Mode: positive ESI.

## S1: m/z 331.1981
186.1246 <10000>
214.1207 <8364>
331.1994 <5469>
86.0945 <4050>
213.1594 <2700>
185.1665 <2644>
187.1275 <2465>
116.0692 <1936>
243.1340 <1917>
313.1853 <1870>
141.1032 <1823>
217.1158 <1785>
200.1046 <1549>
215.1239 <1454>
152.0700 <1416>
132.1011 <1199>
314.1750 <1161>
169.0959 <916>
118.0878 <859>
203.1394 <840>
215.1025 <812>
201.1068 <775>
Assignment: C14H27N4O5+; most likely C14H26N4O5 as [M+H]+. No structure assigned. (p = 0.96). Retention time: 109 s.
Annotated peaks: 141.1032 = C7H13N2O+; 152.0700 = C8H10NO2+; 186.1246 = C8H16N3O2+; 203.1394 = C9H19N2O3+; 213.1594 = C11H21N2O2+; 215.1025 = C9H15N2O4+; 243.1340 = C11H19N2O4+ (loss of C3H8N2O); 331.1994 = C14H27N4O5+ precursor

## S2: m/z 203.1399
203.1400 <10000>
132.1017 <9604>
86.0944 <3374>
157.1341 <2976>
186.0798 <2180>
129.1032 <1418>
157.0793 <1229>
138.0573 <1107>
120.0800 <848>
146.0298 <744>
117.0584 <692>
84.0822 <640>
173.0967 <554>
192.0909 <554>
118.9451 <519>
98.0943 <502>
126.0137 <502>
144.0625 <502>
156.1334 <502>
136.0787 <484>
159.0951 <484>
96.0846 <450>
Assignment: C9H19N2O3+; most likely C9H18N2O3 as [M+H]+. No structure assigned. (p = 0.99). Retention time: 93 s.
Ranked candidates for C9H18N2O3 [M+H]+: 35% Ala-Leu, CC(C)CC(NC(=O)C(C)N)C(=O)O; 32% Ala-Ile, CCC(C)C(NC(=O)C(C)N)C(=O)O; 5% 2-(3-aminopropanoylamino)-3-methylpentanoic acid, CCC(C)C(NC(=O)CCN)C(=O)O; 28% other
Annotated peaks: 120.0800 = C8H10N+ (loss of CH9NO3); 129.1032 = C6H13N2O+ (loss of C3H6O2); 132.1017 = C6H14NO2+ (loss of C3H5NO); 157.1341 = C8H17N2O+ (loss of CH2O2); 203.1400 = C9H19N2O3+ precursor

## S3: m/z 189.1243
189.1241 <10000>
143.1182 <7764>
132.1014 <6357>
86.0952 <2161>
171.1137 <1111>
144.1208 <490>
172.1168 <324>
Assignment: Ion formula C8H17N2O3+; adduct and structure open. (p = 1.00). Retention time: 86 s.
Annotated peaks: 132.1014 = C6H14NO2+ (loss of C2H3NO); 143.1182 = C7H15N2O+ (loss of CH2O2); 171.1137 = C8H15N2O2+ (loss of H2O); 189.1241 = C8H17N2O3+ precursor

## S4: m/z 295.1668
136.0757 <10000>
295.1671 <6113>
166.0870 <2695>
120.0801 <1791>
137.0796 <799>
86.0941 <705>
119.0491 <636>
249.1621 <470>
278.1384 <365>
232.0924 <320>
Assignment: Neutral formula C15H22N2O4 ([M+H]+); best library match H-Tyr-Leu-OH, SMILES CC(C)CC(NC(=O)C(N)Cc1ccc(O)cc1)C(=O)O. Isomers are not excluded. Retention time: 122 s.
Annotated peaks: 119.0491 = C8H7O+; 120.0801 = C8H10N+; 136.0757 = C8H10NO+; 166.0870 = C9H12NO2+; 278.1384 = C15H20NO4+ (loss of NH3); 295.1671 = C15H23N2O4+ precursor

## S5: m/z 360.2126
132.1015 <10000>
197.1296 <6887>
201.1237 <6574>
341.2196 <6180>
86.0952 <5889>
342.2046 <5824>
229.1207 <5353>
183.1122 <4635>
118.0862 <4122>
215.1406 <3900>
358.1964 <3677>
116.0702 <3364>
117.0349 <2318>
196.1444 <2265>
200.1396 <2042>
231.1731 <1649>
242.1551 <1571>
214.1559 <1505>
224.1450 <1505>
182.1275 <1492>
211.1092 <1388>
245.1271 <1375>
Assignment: C16H30N3O6+; most likely C16H29N3O6 as [M+H]+. No structure assigned. (p = 0.96). Retention time: 133 s.
Annotated peaks: 116.0702 = C5H10NO2+; 118.0862 = C5H12NO2+; 132.1015 = C6H14NO2+; 183.1122 = C9H15N2O2+; 196.1444 = C10H18N3O+; 197.1296 = C10H17N2O2+; 200.1396 = C9H18N3O2+; 201.1237 = C9H17N2O3+; 214.1559 = C10H20N3O2+; 229.1207 = C13H15N3O+•; 231.1731 = C14H21N3+•; 342.2046 = C16H28N3O5+ (loss of H2O)

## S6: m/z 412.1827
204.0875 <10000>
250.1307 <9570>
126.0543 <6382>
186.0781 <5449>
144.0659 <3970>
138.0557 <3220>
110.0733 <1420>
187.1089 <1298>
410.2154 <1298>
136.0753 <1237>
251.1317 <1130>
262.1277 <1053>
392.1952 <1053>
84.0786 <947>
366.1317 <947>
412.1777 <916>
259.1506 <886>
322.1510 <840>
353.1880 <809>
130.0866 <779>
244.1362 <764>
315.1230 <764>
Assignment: C16H30NO11+; most likely C16H29NO11 as [M+H]+. No structure assigned. (p = 0.94). Retention time: 96 s.
Ranked candidates for C16H29NO11 [M+H]+: 16% CCOC1OC(CO)C(O)C(OC2OC(CO)C(O)C(O)C2O)C1NC(C)=O (in silico); 3% CCOC1OC(CO)C(O)C(OC2OC(CO)C(O)C(O)C2NC(C)=O)C1O; 81% other
Annotated peaks: 126.0543 = C6H8NO2+; 130.0866 = C6H12NO2+; 136.0753 = C8H10NO+; 138.0557 = C7H8NO2+; 144.0659 = C6H10NO3+; 204.0875 = C8H14NO5+; 262.1277 = C11H20NO6+; 322.1510 = C13H24NO8+ (loss of C3H6O3); 412.1777 = C16H30NO11+ precursor

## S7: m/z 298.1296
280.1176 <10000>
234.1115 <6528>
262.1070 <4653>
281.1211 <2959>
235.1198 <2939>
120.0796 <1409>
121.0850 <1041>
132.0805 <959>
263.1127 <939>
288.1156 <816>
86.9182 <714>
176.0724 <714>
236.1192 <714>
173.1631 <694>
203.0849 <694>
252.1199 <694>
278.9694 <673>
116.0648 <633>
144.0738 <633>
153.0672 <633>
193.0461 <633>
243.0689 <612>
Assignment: Ion formula C14H20NO6+; adduct and structure open. (p = 0.98). Retention time: 85 s.
Annotated peaks: 132.0805 = C9H10N+; 234.1115 = C13H16NO3+ (loss of CH2O2 + H2O); 235.1198 = C13H17NO3+•; 262.1070 = C14H16NO4+ (loss of 2 H2O); 280.1176 = C14H18NO5+ (loss of H2O)

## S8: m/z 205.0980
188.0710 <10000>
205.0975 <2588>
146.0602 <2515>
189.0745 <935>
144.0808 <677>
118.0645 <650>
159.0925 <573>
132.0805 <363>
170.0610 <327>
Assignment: C11H12N2O2, seen as [M+H]+. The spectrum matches Tryptophan, NC(Cc1c[nH]c2ccccc12)C(=O)O (MSI level 2). Alternative with the same formula: O=C(O)CNCc1c[nH]c2ccccc12. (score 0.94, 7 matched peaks). Retention time: 107 s.
Annotated peaks: 118.0645 = C8H8N+ (loss of C3H5NO2); 132.0805 = C9H10N+ (loss of C2H3NO2); 144.0808 = C10H10N+ (loss of CH3NO2); 146.0602 = C9H8NO+ (loss of C2H5NO); 159.0925 = C10H11N2+ (loss of CH2O2); 170.0610 = C11H8NO+ (loss of H2O + NH3); 188.0710 = C11H10NO2+ (loss of NH3); 205.0975 = C11H13N2O2+ precursor

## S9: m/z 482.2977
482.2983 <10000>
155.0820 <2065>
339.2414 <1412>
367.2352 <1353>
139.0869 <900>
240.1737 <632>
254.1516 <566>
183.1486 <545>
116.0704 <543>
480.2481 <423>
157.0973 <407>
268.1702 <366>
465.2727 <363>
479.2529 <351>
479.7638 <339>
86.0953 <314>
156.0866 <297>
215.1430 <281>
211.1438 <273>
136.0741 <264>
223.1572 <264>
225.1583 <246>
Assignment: C23H40N5O6+; most likely C23H39N5O6 as [M+H]+. No structure assigned. (p = 0.95). Retention time: 153 s.
Annotated peaks: 116.0704 = C5H10NO2+; 139.0869 = C7H11N2O+; 155.0820 = C7H11N2O2+; 157.0973 = C7H13N2O2+; 183.1486 = C10H19N2O+; 211.1438 = C11H19N2O2+; 215.1430 = C15H19O+; 223.1572 = C13H21NO2+•; 225.1583 = C10H19N5O+•; 240.1737 = C17H22N+; 367.2352 = C18H31N4O4+; 465.2727 = C23H37N4O6+ (loss of NH3); 482.2983 = C23H40N5O6+ precursor

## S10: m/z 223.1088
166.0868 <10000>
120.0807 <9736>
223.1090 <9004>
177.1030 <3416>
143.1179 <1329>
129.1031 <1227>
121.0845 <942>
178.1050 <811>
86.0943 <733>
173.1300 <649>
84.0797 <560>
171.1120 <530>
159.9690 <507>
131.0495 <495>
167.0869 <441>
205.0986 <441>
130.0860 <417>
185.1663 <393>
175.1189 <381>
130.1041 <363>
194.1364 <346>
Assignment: Formula C11H14N2O3, ion [M+H]+. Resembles Glycyl-L-phenylalanine (NCC(=O)NC(Cc1ccccc1)C(=O)O) but not peak for peak; possibly an isomer. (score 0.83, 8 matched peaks). Retention time: 106 s.
Annotated peaks: 120.0807 = C8H10N+; 131.0495 = C9H7O+ (loss of C2H8N2O2); 166.0868 = C9H12NO2+ (loss of C2H3NO); 177.1030 = C10H13N2O+ (loss of CH2O2); 223.1090 = C11H15N2O3+ precursor

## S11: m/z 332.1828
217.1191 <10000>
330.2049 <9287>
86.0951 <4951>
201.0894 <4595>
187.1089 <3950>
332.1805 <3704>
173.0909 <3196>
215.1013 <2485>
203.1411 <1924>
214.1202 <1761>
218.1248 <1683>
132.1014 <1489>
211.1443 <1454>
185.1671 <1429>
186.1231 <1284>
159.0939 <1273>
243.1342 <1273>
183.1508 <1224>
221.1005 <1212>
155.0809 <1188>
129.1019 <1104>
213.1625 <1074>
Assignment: C14H26N3O6+; most likely C14H25N3O6 as [M+H]+. No structure assigned. (p = 0.96). Retention time: 113 s.
Ranked candidates for C14H25N3O6 [M+H]+: 7% Glu-Ala-Leu, CC(C)CC(NC(=O)C(C)NC(=O)C(N)CCC(=O)O)C(=O)O; 4% Glu-Ala-Ile, CCC(C)C(NC(=O)C(C)NC(=O)C(N)CCC(=O)O)C(=O)O; 89% other
Annotated peaks: 129.1019 = C6H13N2O+; 132.1014 = C6H14NO2+; 155.0809 = C7H11N2O2+; 186.1231 = C8H16N3O2+; 187.1089 = C8H15N2O3+; 201.0894 = C11H11N3O+•; 203.1411 = C12H17N3+•; 211.1443 = C11H19N2O2+; 217.1191 = C9H17N2O4+; 243.1342 = C11H19N2O4+ (loss of C3H7NO2); 332.1805 = C14H26N3O6+ precursor

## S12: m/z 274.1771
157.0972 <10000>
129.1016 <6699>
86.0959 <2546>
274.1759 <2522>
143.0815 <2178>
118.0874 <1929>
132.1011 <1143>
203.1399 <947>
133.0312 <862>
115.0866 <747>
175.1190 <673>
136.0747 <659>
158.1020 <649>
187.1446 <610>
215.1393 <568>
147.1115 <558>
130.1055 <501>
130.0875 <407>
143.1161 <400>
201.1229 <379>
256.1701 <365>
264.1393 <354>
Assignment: C12H24N3O4+; most likely C12H23N3O4 as [M+H]+. No structure assigned. (p = 0.98). Retention time: 110 s.
Annotated peaks: 86.0959 = C5H12N+; 115.0866 = C5H11N2O+; 129.1016 = C6H13N2O+; 132.1011 = C6H14NO2+; 143.0815 = C6H11N2O2+; 157.0972 = C7H13N2O2+; 187.1446 = C9H19N2O2+ (loss of C3H5NO2); 203.1399 = C9H19N2O3+ (loss of C3H5NO); 215.1393 = C10H19N2O3+ (loss of C2H5NO); 274.1759 = C12H24N3O4+ precursor

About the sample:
Source: Mus musculus
MS platform: maXis
Preparation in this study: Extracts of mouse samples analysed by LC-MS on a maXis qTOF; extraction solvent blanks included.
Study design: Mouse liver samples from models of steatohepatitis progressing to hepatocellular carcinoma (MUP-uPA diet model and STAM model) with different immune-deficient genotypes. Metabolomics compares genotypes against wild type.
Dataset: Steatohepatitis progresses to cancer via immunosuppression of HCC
Keywords: HCC, NAFLD, NASH
MassIVE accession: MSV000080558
